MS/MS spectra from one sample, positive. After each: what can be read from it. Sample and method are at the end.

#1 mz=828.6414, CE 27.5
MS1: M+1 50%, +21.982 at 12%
{"peak_list": [[86.0965, 4, "C5H12N+"], [184.0740, 100, "C5H15NO4P+"], [185.0771, 5], [186.0789, 3]]}
Annotation: Best ion formula, uncertain: C47H91NO8P+. Retention time: 14.8 min.

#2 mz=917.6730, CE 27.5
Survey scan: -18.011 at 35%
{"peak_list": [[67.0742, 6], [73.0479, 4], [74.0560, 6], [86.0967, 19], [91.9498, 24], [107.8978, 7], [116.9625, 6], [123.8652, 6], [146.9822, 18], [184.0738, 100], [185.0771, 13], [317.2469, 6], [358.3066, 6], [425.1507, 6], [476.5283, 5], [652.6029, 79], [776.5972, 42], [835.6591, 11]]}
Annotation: No confident match or formula. Retention time: 14.8 min.

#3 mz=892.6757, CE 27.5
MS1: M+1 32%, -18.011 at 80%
{"peak_list": [[91.9527, 26], [114.0106, 5], [124.9171, 5], [184.0739, 100, "C5H15NO4P+"], [375.3774, 6], [539.1215, 7], [542.1620, 6], [824.5504, 24], [882.0334, 6]]}
Annotation: Level 3: PC 44:5 | C52H94NO8P | [M+H]+. Retention time: 14.7 min.

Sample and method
Species: Mus musculus
Acquired on: Thermo Q Exactive Orbitrap
Study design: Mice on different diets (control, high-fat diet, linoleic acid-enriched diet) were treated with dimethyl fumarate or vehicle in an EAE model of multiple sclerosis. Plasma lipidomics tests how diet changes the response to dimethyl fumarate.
Sample metadata: treatment: dimethyl fumarate; medium: control diet; material: blood plasma; sample source: Plasma; diet: ctrl
Dataset: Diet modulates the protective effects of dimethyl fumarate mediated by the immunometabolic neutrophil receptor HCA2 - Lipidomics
